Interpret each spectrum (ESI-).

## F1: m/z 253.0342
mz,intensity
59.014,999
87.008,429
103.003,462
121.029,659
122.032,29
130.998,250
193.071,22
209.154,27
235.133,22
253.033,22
Composition C11H9O7-; not identified further. Estimated probability 1.00. Retention time: 3.8 min. CE 30.
Peak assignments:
- 253.033: C11H9O7- precursor
- 130.998: C4H3O5- (loss of C7H6O2)
- 121.029: C7H5O2- (loss of C4H4O5)
- 103.003: C3H3O4- (loss of C8H6O3)
- 87.008: C3H3O3- (loss of C8H6O4)
- 59.014: C2H3O2- (loss of C9H6O5)

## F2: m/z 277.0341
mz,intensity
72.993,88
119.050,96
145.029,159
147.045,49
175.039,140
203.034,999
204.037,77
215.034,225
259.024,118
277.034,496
Composition C13H9O7-; not identified further. May be an in-source fragment. Estimated probability 1.00. Retention time: 3.8 min. CE 30.
Peak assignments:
- 277.034: C13H9O7- precursor
- 259.024: C13H7O6- (loss of H2O)
- 215.034: C12H7O4- (loss of CH2O3)
- 203.034: C11H7O4- (loss of C2H2O3)
- 175.039: C10H7O3- (loss of C3H2O4)
- 147.045: C9H7O2- (loss of C4H2O5)
- 145.029: C9H5O2- (loss of C4H4O5)
- 72.993: C2HO3-

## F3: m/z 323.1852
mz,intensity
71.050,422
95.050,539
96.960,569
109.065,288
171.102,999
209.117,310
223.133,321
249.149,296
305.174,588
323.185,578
Composition C18H27O5-; not identified further. Estimated probability 1.00. Retention time: 3.8 min. CE 30.
Peak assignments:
- 323.185: C18H27O5- precursor
- 305.174: C18H25O4- (loss of H2O)
- 249.149: C15H21O3- (loss of C3H6O2)
- 223.133: C13H19O3- (loss of C5H8O2)
- 209.117: C12H17O3- (loss of C6H10O2)
- 171.102: C9H15O3- (loss of C9H12O2)
- 109.065: C7H9O-
- 95.050: C6H7O-
- 71.050: C4H7O-

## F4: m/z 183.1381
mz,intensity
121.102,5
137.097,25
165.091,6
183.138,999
Likely formula C11H20O2 ([M-H]-, ion C11H19O2-). Estimated probability 0.98. Retention time: 3.8 min. CE 30.
Peak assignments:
- 183.138: C11H19O2- precursor
- 137.097: C9H13O- (loss of C2H6O)
- 121.102: C9H13- (loss of C2H6O2)

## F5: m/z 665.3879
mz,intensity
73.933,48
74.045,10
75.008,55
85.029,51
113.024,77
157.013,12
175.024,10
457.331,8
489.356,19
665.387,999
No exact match. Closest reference: Olean-12-en-28-oic acid, 3-(beta-D-glucopyranuronosyloxy)-23-hydroxy-, (3beta,5xi,9xi,18xi)-, CC1(C)CCC2(C(=O)O)CCC3(C)C(=CCC4C5(C)CCC(OC6OC(C(=O)O)C(O)C(O)C6O)C(C)(CO)C5CCC43C)C2C1 ([M-H]- 647.3801), shifted by +18.0106 (+H2O). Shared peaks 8, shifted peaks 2. Ion formula C36H57O11-. The formula is firmer than the structure. Retention time: 3.8 min. CE 30.
Peak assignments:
- 665.387: C36H57O11- precursor
- 489.356: C30H49O5- (loss of C6H8O6)
- 457.331: C29H45O4-
- 175.024: C6H7O6-
- 157.013: C6H5O5-
- 113.024: C5H5O3-
- 85.029: C4H5O2-
- 75.008: C2H3O3-

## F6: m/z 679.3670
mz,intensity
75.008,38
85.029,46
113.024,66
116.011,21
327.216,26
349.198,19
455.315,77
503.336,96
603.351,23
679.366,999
Likely formula C36H56O12 ([M-H]-, ion C36H55O12-). Estimated probability 1.00. Retention time: 3.8 min. CE 30.
Peak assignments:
- 679.366: C36H55O12- precursor
- 603.351: C34H51O9- (loss of C2H4O3)
- 503.336: C30H47O6- (loss of C6H8O6)
- 455.315: C29H43O4-
- 327.216: C18H31O5-
- 113.024: C5H5O3-
- 85.029: C4H5O2-
- 75.008: C2H3O3-

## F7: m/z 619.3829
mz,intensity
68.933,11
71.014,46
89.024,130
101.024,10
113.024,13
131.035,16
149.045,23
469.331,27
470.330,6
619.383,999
Likely formula C35H56O9 ([M-H]-, ion C35H55O9-). Estimated probability 0.93. Retention time: 3.8 min. CE 30.
Peak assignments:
- 619.383: C35H55O9- precursor
- 469.331: C30H45O4- (loss of C5H10O5)
- 149.045: C5H9O5-
- 131.035: C5H7O4-
- 113.024: C5H5O3-
- 101.024: C4H5O3-
- 89.024: C3H5O3-
- 71.014: C3H3O2-

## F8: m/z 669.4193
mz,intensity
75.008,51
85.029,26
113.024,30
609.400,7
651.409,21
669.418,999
Composition C36H61O11-; not identified further. Estimated probability 0.99. Retention time: 3.8 min. CE 30.
Peak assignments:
- 669.418: C36H61O11- precursor
- 651.409: C36H59O10- (loss of H2O)
- 609.400: C34H57O9- (loss of C2H4O2)
- 113.024: C5H5O3-
- 85.029: C4H5O2-
- 75.008: C2H3O3-

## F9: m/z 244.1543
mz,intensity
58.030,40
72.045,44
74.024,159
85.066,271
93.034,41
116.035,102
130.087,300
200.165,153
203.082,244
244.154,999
Likely formula C12H23NO4 ([M-H]-, ion C12H22NO4-). Estimated probability 1.00. Retention time: 3.8 min. CE 30.
Peak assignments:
- 244.154: C12H22NO4- precursor
- 200.165: C11H22NO2- (loss of CO2)
- 130.087: C6H12NO2- (loss of C6H10O2)
- 116.035: C4H6NO3- (loss of C8H16O)
- 93.034: C6H5O- (loss of C6H17NO3)
- 85.066: C5H9O- (loss of C7H13NO3)
- 74.024: C2H4NO2- (loss of C10H18O2)
- 72.045: C3H6NO- (loss of C9H16O3)
- 58.030: C2H4NO- (loss of C10H18O3)

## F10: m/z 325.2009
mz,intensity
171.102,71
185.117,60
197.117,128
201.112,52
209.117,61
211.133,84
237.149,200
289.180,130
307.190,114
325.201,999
Composition C18H29O5-; not identified further. Estimated probability 1.00. Retention time: 3.8 min. CE 30.
Peak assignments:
- 325.201: C18H29O5- precursor
- 307.190: C18H27O4- (loss of H2O)
- 289.180: C18H25O3- (loss of 2 H2O)
- 237.149: C14H21O3- (loss of C4H8O2)
- 211.133: C12H19O3- (loss of C6H10O2)
- 209.117: C12H17O3- (loss of C6H12O2)
- 201.112: C10H17O4- (loss of C8H12O)
- 197.117: C11H17O3- (loss of C7H12O2)
- 185.117: C10H17O3- (loss of C8H12O2)
- 171.102: C9H15O3- (loss of C9H14O2)

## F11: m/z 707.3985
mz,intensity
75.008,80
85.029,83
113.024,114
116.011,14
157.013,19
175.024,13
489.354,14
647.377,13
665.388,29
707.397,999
Composition C38H59O12-; not identified further. Estimated probability 0.99. Retention time: 3.9 min. CE 30.
Peak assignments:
- 707.397: C38H59O12- precursor
- 665.388: C36H57O11- (loss of C2H2O)
- 647.377: C36H55O10- (loss of C2H4O2)
- 175.024: C6H7O6-
- 157.013: C6H5O5-
- 113.024: C5H5O3-
- 85.029: C4H5O2-
- 75.008: C2H3O3-

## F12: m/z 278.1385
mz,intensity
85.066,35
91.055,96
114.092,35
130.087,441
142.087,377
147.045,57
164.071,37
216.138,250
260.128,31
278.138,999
Likely formula C15H21NO4 ([M-H]-, ion C15H20NO4-). Likely class: Carboxylic acids and derivatives. Estimated probability 0.99. Retention time: 3.9 min. CE 30.
Peak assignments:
- 278.138: C15H20NO4- precursor
- 260.128: C15H18NO3- (loss of H2O)
- 216.138: C14H18NO- (loss of CH2O3)
- 164.071: C9H10NO2- (loss of C6H10O2)
- 147.045: C9H7O2- (loss of C6H13NO2)
- 142.087: C7H12NO2- (loss of C8H8O2)
- 130.087: C6H12NO2- (loss of C9H8O2)
- 114.092: C6H12NO- (loss of C9H8O3)
- 91.055: C7H7- (loss of C8H13NO4)
- 85.066: C5H9O- (loss of C10H11NO3)
Candidates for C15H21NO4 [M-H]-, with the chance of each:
- CC(C)CC(NC(=O)C(O)Cc1ccccc1)C(=O)O (in silico): 0.08
- CC(C)CC(O)C(=O)NC(Cc1ccccc1)C(=O)O: 0.05
- CC(C)C(C(=O)O)N(C)C(=O)C(O)Cc1ccccc1: 0.04
- CCC(C)C(NC(=O)C(O)Cc1ccccc1)C(=O)O (in silico): 0.04
- none of these: 0.79

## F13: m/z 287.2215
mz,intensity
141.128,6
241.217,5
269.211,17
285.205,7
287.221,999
Composition C16H31O4-; not identified further. Estimated probability 1.00. Retention time: 3.9 min. CE 30.
Peak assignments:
- 287.221: C16H31O4- precursor
- 269.211: C16H29O3- (loss of H2O)
- 241.217: C15H29O2- (loss of CH2O2)
- 141.128: C9H17O- (loss of C7H14O3)

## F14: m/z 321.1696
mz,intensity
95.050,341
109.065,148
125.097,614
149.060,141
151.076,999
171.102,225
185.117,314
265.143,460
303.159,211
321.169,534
Likely formula C18H26O5 ([M-H]-, ion C18H25O5-). Estimated probability 0.99. Retention time: 3.9 min. CE 30.
Peak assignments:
- 321.169: C18H25O5- precursor
- 303.159: C18H23O4- (loss of H2O)
- 265.143: C15H21O4- (loss of C3H4O)
- 185.117: C10H17O3- (loss of C8H8O2)
- 171.102: C9H15O3- (loss of C9H10O2)
- 151.076: C9H11O2- (loss of C9H14O3)
- 149.060: C9H9O2- (loss of C9H16O3)
- 125.097: C8H13O- (loss of C10H12O4)
- 109.065: C7H9O-
- 95.050: C6H7O-

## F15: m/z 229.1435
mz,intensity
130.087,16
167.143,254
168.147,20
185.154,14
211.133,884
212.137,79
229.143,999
Composition C12H21O4-; not identified further. Estimated probability 1.00. Retention time: 3.9 min. CE 30.
Peak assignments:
- 229.143: C12H21O4- precursor
- 211.133: C12H19O3- (loss of H2O)
- 167.143: C11H19O- (loss of CH2O3)

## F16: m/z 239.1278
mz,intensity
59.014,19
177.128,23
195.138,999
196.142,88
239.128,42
Likely formula C13H20O4 ([M-H]-, ion C13H19O4-). Estimated probability 0.98. Retention time: 3.9 min. CE 30.
Peak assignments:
- 239.128: C13H19O4- precursor
- 195.138: C12H19O2- (loss of CO2)

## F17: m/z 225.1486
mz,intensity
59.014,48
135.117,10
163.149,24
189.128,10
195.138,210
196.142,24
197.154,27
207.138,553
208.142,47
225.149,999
Composition C13H21O3-; not identified further. Estimated probability 1.00. Retention time: 3.9 min. CE 30.
Peak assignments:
- 225.149: C13H21O3- precursor
- 207.138: C13H19O2- (loss of H2O)
- 197.154: C12H21O2- (loss of CO)
- 195.138: C12H19O2- (loss of CH2O)
- 163.149: C12H19- (loss of CH2O3)
- 59.014: C2H3O2- (loss of C11H18O)

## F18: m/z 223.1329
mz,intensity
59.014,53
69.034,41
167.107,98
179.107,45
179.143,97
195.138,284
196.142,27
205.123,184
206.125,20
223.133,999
Composition C13H19O3-; not identified further. Likely class: Fatty Acyls. Estimated probability 1.00. Retention time: 3.9 min. CE 30.
Peak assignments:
- 223.133: C13H19O3- precursor
- 205.123: C13H17O2- (loss of H2O)
- 195.138: C12H19O2- (loss of CO)
- 179.143: C12H19O- (loss of CO2)
- 179.107: C11H15O2- (loss of C2H4O)
- 167.107: C10H15O2- (loss of C3H4O)
- 69.034: C4H5O- (loss of C9H14O2)
- 59.014: C2H3O2- (loss of C11H16O)

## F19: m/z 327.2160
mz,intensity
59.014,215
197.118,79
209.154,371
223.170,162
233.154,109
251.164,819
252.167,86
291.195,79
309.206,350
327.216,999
Composition C18H31O5-; not identified further. Likely class: Fatty Acyls. Estimated probability 1.00. Retention time: 3.9 min. CE 30.
Peak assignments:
- 327.216: C18H31O5- precursor
- 309.206: C18H29O4- (loss of H2O)
- 291.195: C18H27O3- (loss of 2 H2O)
- 251.164: C15H23O3- (loss of C3H8O2)
- 233.154: C15H21O2- (loss of C3H10O3)
- 223.170: C14H23O2- (loss of C4H8O3)
- 209.154: C13H21O2- (loss of C5H10O3)
- 197.118: C11H17O3- (loss of C7H14O2)
- 59.014: C2H3O2-

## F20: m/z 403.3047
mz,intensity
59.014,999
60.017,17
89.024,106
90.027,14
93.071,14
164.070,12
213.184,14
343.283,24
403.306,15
Tentative composition C22H43O6-. Estimated probability 0.68. Retention time: 3.9 min. CE 30.
Peak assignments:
- 403.306: C22H43O6- precursor
- 89.024: C3H5O3-
- 59.014: C2H3O2-

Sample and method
Organism or sample type: Medicago sativa (alfalfa silage)
Mass spectrometer: Thermo Orbitrap Exploris 120
Study design: Alfalfa silage was prepared with or without a Lactiplantibacillus plantarum BX62 inoculant and analysed by untargeted metabolomics. The study asks whether inoculation changes silage flavonoid content, which is linked to higher milk fat in goats fed the silage.
Treatment: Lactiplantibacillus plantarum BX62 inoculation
Material: alfalfa silage
Method: negative mode
Sample metadata: sample source: BX62 Silage; chromatography: Reversed phase; Phenomenex Kinetex HILIC (50 x 2.1 mm, 2.6 μm)
Dataset: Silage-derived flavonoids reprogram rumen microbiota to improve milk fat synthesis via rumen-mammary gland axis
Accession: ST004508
